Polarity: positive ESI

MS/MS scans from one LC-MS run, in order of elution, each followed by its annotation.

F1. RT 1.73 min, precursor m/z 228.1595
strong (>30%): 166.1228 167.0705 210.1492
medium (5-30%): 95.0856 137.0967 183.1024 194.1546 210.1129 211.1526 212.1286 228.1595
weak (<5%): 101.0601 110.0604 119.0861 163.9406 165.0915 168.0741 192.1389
Composition C12H22NO3+; not identified further. (p = 0.99).
Peak formulas, by exact mass: m/z 95.0856 C7H11+ | m/z 101.0601 C5H9O2+ | m/z 110.0604 C6H8NO+ | m/z 119.0861 C9H11+ | m/z 137.0967 C9H13O+ (C3H9NO2 lost) | m/z 165.0915 C10H13O2+ (C2H9NO lost) | m/z 166.1228 C10H16NO+ (C2H6O2 lost) | m/z 183.1024 C10H15O3+ (C2H7N lost) | m/z 210.1492 C12H20NO2+ (H2O lost) | m/z 212.1286 C11H18NO3+ (CH4 lost) | m/z 228.1595 C12H22NO3+ precursor

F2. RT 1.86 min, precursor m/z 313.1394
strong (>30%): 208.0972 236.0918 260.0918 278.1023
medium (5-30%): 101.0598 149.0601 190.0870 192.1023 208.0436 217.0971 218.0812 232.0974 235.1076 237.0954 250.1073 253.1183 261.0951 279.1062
Likely formula C14H20N2O6 ([M+H]+, ion C14H21N2O6+). (p = 0.85).
Peak formulas, by exact mass: m/z 101.0598 C5H9O2+ | m/z 149.0601 C9H9O2+ | m/z 190.0870 C11H12NO2+ | m/z 192.1023 C11H14NO2+ | m/z 208.0972 C11H14NO3+ | m/z 217.0971 C12H13N2O2+ (C2H8O4 lost) | m/z 218.0812 C12H12NO3+ (C2H9NO3 lost) | m/z 232.0974 C13H14NO3+ (CH7NO3 lost) | m/z 235.1076 C12H15N2O3+ (C2H6O3 lost) | m/z 236.0918 C12H14NO4+ (C2H7NO2 lost) | m/z 250.1073 C13H16NO4+ (CH5NO2 lost) | m/z 253.1183 C12H17N2O4+ (C2H4O2 lost) | m/z 260.0918 C14H14NO4+ (2 H2O + NH3 lost) | m/z 278.1023 C14H16NO5+ (H2O + NH3 lost)

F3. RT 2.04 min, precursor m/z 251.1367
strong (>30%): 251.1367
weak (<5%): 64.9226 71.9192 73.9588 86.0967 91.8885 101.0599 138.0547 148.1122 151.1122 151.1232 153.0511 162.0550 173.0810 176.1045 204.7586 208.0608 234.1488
Composition C11H20N2NaO3+; not identified further. This ion alone may not settle the call. (p = 0.95).
Peak formulas, by exact mass: m/z 86.0967 C5H12N+ | m/z 101.0599 C5H9O2+ | m/z 138.0547 C7H8NO2+ | m/z 148.1122 C10H14N+ | m/z 151.1122 C10H15O+ | m/z 151.1232 C9H15N2+ | m/z 176.1045 C9H15NNaO+ (C2H5NO2 lost) | m/z 251.1367 C11H20N2NaO3+ precursor

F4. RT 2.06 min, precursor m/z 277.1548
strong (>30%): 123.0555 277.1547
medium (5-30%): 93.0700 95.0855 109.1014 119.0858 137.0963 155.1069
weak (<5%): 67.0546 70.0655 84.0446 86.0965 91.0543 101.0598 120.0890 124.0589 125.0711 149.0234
Composition C15H21N2O3+; not identified further. (p = 0.98).
Peak formulas, by exact mass: m/z 91.0543 C7H7+ | m/z 93.0700 C7H9+ | m/z 95.0855 C7H11+ | m/z 109.1014 C8H13+ | m/z 119.0858 C9H11+ | m/z 123.0555 C6H7N2O+ | m/z 125.0711 C6H9N2O+ | m/z 137.0963 C9H13O+ | m/z 149.0234 C8H5O3+ | m/z 155.1069 C9H15O2+ | m/z 277.1547 C15H21N2O3+ precursor

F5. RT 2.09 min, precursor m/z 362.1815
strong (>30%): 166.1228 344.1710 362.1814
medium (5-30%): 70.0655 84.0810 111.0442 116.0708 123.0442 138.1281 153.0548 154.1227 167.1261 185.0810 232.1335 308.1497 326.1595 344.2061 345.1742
Tentative composition C16H28NO8+. (p = 0.77).
Peak formulas, by exact mass: m/z 70.0655 C4H8N+ | m/z 84.0810 C5H10N+ | m/z 111.0442 C6H7O2+ | m/z 116.0708 C5H10NO2+ | m/z 123.0442 C7H7O2+ | m/z 138.1281 C9H16N+ | m/z 153.0548 C8H9O3+ | m/z 154.1227 C9H16NO+ | m/z 166.1228 C10H16NO+ | m/z 185.0810 C9H13O4+ | m/z 232.1335 C14H18NO2+ | m/z 308.1497 C16H22NO5+ (3 H2O lost) | m/z 326.1595 C16H24NO6+ (2 H2O lost) | m/z 344.1710 C16H26NO7+ (H2O lost) | m/z 362.1814 C16H28NO8+ precursor

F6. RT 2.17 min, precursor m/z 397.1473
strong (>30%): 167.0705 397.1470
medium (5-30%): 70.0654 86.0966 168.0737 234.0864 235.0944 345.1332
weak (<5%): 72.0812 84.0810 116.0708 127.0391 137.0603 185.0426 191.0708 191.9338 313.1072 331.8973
Likely formula C17H26O9 ([M+Na]+, ion C17H26NaO9+). (p = 0.96).
Ranked candidates for C17H26O9 [M+Na]+: Dihydrosyringin, COc1cc(CCCO)cc(OC)c1OC1OC(CO)C(O)C(O)C1O: 0.43 | none of these: 0.57
Peak formulas, by exact mass: m/z 167.0705 C9H11O3+ | m/z 234.0864 C11H15NaO4+• | m/z 235.0944 C11H16NaO4+ | m/z 397.1470 C17H26NaO9+ precursor

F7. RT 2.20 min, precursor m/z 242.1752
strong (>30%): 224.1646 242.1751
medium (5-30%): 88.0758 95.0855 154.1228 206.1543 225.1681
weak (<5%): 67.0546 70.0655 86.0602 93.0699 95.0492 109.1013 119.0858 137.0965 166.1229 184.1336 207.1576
Level 3: related to the [M+H]+ ion of delta-Decalactone, CCCCCC1CCCC(=O)O1, with +C3H5NO (+71.0371 Da). 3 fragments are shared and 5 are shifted. Ion C13H24NO3+, neutral C13H23NO3. The formula is firmer than the structure.
Peak formulas, by exact mass: m/z 93.0699 C7H9+ | m/z 95.0855 C7H11+ | m/z 109.1013 C8H13+ | m/z 154.1228 C9H16NO+ (C4H8O2 lost) | m/z 166.1229 C10H16NO+ (C3H8O2 lost) | m/z 206.1543 C13H20NO+ (2 H2O lost) | m/z 224.1646 C13H22NO2+ (H2O lost) | m/z 242.1751 C13H24NO3+ precursor

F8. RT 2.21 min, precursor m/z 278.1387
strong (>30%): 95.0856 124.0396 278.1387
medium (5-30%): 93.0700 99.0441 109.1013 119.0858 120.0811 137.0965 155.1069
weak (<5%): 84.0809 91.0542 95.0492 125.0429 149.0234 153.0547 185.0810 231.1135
Composition C15H20NO4+; not identified further. (p = 0.95).
Peak formulas, by exact mass: m/z 84.0809 C5H10N+ | m/z 91.0542 C7H7+ | m/z 93.0700 C7H9+ | m/z 95.0492 C6H7O+ | m/z 95.0856 C7H11+ | m/z 99.0441 C5H7O2+ | m/z 109.1013 C8H13+ | m/z 119.0858 C9H11+ | m/z 120.0811 C8H10N+ | m/z 124.0396 C6H6NO2+ | m/z 137.0965 C9H13O+ | m/z 149.0234 C8H5O3+ | m/z 153.0547 C8H9O3+ | m/z 155.1069 C9H15O2+ | m/z 185.0810 C9H13O4+ (C6H7N lost) | m/z 278.1387 C15H20NO4+ precursor

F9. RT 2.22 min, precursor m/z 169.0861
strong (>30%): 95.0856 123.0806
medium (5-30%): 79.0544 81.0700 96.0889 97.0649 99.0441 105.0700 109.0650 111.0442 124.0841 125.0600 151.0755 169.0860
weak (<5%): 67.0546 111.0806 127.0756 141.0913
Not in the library, but it fragments like Terrein (CCCC1CC(=O)C(=O)C1=O) offset by +14.0157 = +CH2. 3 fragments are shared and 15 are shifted. Likely C9H12O3, observed as [M+H]+. Most simply one more CH2 (methylated form or homolog), position undetermined. The link is tentative.
Peak formulas, by exact mass: m/z 67.0546 C5H7+ | m/z 79.0544 C6H7+ (C3H6O3 lost) | m/z 81.0700 C6H9+ (C3H4O3 lost) | m/z 95.0856 C7H11+ (C2H2O3 lost) | m/z 97.0649 C6H9O+ (C3H4O2 lost) | m/z 99.0441 C5H7O2+ (C4H6O lost) | m/z 105.0700 C8H9+ (CH2O2 + H2O lost) | m/z 109.0650 C7H9O+ (C2H4O2 lost) | m/z 111.0442 C6H7O2+ (C3H6O lost) | m/z 111.0806 C7H11O+ (C2H2O2 lost) | m/z 123.0806 C8H11O+ (CH2O2 lost) | m/z 125.0600 C7H9O2+ (C2H4O lost) | m/z 127.0756 C7H11O2+ (C2H2O lost) | m/z 141.0913 C8H13O2+ (CO lost) | m/z 151.0755 C9H11O2+ (H2O lost) | m/z 169.0860 C9H13O3+ precursor

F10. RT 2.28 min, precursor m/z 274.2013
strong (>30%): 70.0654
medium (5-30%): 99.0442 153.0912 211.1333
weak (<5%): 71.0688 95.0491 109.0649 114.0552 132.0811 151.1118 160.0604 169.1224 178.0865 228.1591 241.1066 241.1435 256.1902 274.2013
Composition C14H28NO4+; not identified further. (p = 0.99).
Peak formulas, by exact mass: m/z 70.0654 C4H8N+ | m/z 95.0491 C6H7O+ | m/z 99.0442 C5H7O2+ | m/z 211.1333 C12H19O3+ (C2H9NO lost) | m/z 274.2013 C14H28NO4+ precursor

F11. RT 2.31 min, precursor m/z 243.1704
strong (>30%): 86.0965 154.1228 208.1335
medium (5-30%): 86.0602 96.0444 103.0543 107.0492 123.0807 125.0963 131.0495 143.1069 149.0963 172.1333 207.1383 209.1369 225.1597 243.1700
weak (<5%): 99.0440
Composition C12H23N2O3+; not identified further. (p = 0.91).
Peak formulas, by exact mass: m/z 86.0602 C4H8NO+ | m/z 86.0965 C5H12N+ | m/z 96.0444 C5H6NO+ | m/z 99.0440 C5H7O2+ | m/z 103.0543 C8H7+ | m/z 107.0492 C7H7O+ | m/z 123.0807 C8H11O+ | m/z 125.0963 C8H13O+ | m/z 131.0495 C9H7O+ | m/z 143.1069 C8H15O2+ | m/z 149.0963 C10H13O+ (C2H10N2O2 lost) | m/z 154.1228 C9H16NO+ (C3H7NO2 lost) | m/z 172.1333 C9H18NO2+ (C3H5NO lost) | m/z 208.1335 C12H18NO2+ (H2O + NH3 lost) | m/z 225.1597 C12H21N2O2+ (H2O lost) | m/z 243.1700 C12H23N2O3+ precursor

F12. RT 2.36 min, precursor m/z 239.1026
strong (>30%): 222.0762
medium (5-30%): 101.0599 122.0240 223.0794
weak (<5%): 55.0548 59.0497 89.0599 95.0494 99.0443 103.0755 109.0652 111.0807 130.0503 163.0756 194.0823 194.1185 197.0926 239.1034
Composition C11H15N2O4+; not identified further. (p = 0.97).
Peak formulas, by exact mass: m/z 55.0548 C4H7+ | m/z 59.0497 C3H7O+ | m/z 89.0599 C4H9O2+ | m/z 101.0599 C5H9O2+ | m/z 111.0807 C7H11O+ | m/z 122.0240 C6H4NO2+ | m/z 222.0762 C11H12NO4+ (NH3 lost) | m/z 239.1034 C11H15N2O4+ precursor

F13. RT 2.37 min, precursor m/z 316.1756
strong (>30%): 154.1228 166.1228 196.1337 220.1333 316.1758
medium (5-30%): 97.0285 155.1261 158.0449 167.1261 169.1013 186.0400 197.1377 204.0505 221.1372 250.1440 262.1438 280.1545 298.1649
Likely formula C15H25NO6 ([M+H]+, ion C15H26NO6+). (p = 0.84).
Peak formulas, by exact mass: m/z 97.0285 C5H5O2+ | m/z 154.1228 C9H16NO+ | m/z 158.0449 C6H8NO4+ | m/z 166.1228 C10H16NO+ | m/z 169.1013 C13H13+ | m/z 186.0400 C7H8NO5+ | m/z 196.1337 C11H18NO2+ | m/z 204.0505 C7H10NO6+ | m/z 220.1333 C13H18NO2+ (C2H8O4 lost) | m/z 250.1440 C14H20NO3+ (CH6O3 lost) | m/z 262.1438 C15H20NO3+ (3 H2O lost) | m/z 280.1545 C15H22NO4+ (2 H2O lost) | m/z 298.1649 C15H24NO5+ (H2O lost) | m/z 316.1758 C15H26NO6+ precursor

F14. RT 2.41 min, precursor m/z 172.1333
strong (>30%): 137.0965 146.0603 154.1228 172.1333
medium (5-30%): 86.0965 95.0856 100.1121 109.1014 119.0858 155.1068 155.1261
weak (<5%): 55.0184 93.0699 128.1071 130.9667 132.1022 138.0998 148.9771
Composition C9H18NO2+; not identified further. (p = 1.00).
Peak formulas, by exact mass: m/z 55.0184 C3H3O+ | m/z 86.0965 C5H12N+ (C4H6O2 lost) | m/z 95.0856 C7H11+ (C2H7NO2 lost) | m/z 100.1121 C6H14N+ (C3H4O2 lost) | m/z 109.1014 C8H13+ (CH5NO2 lost) | m/z 119.0858 C9H11+ (2 H2O + NH3 lost) | m/z 137.0965 C9H13O+ (H2O + NH3 lost) | m/z 154.1228 C9H16NO+ (H2O lost) | m/z 155.1068 C9H15O2+ (NH3 lost) | m/z 172.1333 C9H18NO2+ precursor

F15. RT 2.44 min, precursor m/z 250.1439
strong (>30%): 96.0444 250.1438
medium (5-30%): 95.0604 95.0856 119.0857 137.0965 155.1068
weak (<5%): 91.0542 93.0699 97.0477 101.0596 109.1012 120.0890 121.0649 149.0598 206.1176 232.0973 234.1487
Composition C14H20NO3+; not identified further. (p = 0.99).
Peak formulas, by exact mass: m/z 91.0542 C7H7+ | m/z 93.0699 C7H9+ | m/z 95.0856 C7H11+ | m/z 96.0444 C5H6NO+ | m/z 101.0596 C5H9O2+ | m/z 109.1012 C8H13+ | m/z 119.0857 C9H11+ | m/z 137.0965 C9H13O+ | m/z 155.1068 C9H15O2+ (C5H5NO lost) | m/z 206.1176 C12H16NO2+ (C2H4O lost) | m/z 250.1438 C14H20NO3+ precursor

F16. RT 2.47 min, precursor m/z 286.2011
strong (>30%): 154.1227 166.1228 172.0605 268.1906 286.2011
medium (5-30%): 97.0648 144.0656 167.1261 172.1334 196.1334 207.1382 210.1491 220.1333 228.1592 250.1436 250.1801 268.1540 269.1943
Composition C15H28NO4+; not identified further. (p = 0.99).
Peak formulas, by exact mass: m/z 97.0648 C6H9O+ | m/z 144.0656 C6H10NO3+ | m/z 154.1227 C9H16NO+ | m/z 166.1228 C10H16NO+ | m/z 172.0605 C7H10NO4+ | m/z 172.1334 C9H18NO2+ | m/z 196.1334 C11H18NO2+ (C4H10O2 lost) | m/z 207.1382 C13H19O2+ (C2H9NO2 lost) | m/z 210.1491 C12H20NO2+ (C3H8O2 lost) | m/z 220.1333 C13H18NO2+ (C2H10O2 lost) | m/z 228.1592 C12H22NO3+ (C3H6O lost) | m/z 250.1801 C15H24NO2+ (2 H2O lost) | m/z 268.1906 C15H26NO3+ (H2O lost) | m/z 286.2011 C15H28NO4+ precursor

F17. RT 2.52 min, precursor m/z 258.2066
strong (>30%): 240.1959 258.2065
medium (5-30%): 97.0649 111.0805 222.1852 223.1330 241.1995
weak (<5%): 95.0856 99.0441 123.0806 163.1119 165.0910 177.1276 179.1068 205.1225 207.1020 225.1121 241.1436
Likely formula C14H27NO3 ([M+H]+, ion C14H28NO3+). (p = 0.97).
Peak formulas, by exact mass: m/z 95.0856 C7H11+ | m/z 97.0649 C6H9O+ | m/z 99.0441 C5H7O2+ | m/z 111.0805 C7H11O+ | m/z 123.0806 C8H11O+ | m/z 163.1119 C11H15O+ (C3H13NO2 lost) | m/z 177.1276 C12H17O+ (C2H11NO2 lost) | m/z 222.1852 C14H24NO+ (2 H2O lost) | m/z 240.1959 C14H26NO2+ (H2O lost) | m/z 258.2065 C14H28NO3+ precursor

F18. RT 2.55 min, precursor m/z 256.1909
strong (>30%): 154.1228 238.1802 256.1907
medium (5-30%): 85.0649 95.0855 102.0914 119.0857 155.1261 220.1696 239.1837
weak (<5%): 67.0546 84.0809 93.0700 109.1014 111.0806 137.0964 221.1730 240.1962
Likely formula C14H25NO3 ([M+H]+, ion C14H26NO3+). (p = 0.99).
Peak formulas, by exact mass: m/z 67.0546 C5H7+ | m/z 85.0649 C5H9O+ | m/z 95.0855 C7H11+ | m/z 102.0914 C5H12NO+ | m/z 119.0857 C9H11+ | m/z 154.1228 C9H16NO+ | m/z 220.1696 C14H22NO+ (2 H2O lost) | m/z 238.1802 C14H24NO2+ (H2O lost) | m/z 256.1907 C14H26NO3+ precursor

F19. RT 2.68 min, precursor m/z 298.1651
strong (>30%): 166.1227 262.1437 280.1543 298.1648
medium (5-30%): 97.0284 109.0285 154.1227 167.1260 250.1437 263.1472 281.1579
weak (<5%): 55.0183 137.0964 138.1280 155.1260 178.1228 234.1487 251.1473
Composition C15H24NO5+; not identified further. (p = 0.95).
Peak formulas, by exact mass: m/z 97.0284 C5H5O2+ | m/z 109.0285 C6H5O2+ | m/z 154.1227 C9H16NO+ | m/z 166.1227 C10H16NO+ | m/z 250.1437 C14H20NO3+ (CH4O2 lost) | m/z 262.1437 C15H20NO3+ (2 H2O lost) | m/z 280.1543 C15H22NO4+ (H2O lost) | m/z 298.1648 C15H24NO5+ precursor

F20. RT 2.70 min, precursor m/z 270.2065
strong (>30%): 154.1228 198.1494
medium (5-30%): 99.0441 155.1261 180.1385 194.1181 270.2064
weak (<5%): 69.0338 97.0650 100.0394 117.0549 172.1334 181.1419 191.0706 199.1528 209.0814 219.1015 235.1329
Composition C15H28NO3+; not identified further. (p = 0.97).
Peak formulas, by exact mass: m/z 99.0441 C5H7O2+ | m/z 117.0549 C5H9O3+ | m/z 154.1228 C9H16NO+ | m/z 180.1385 C11H18NO+ (C4H10O2 lost) | m/z 198.1494 C11H20NO2+ (C4H8O lost) | m/z 270.2064 C15H28NO3+ precursor
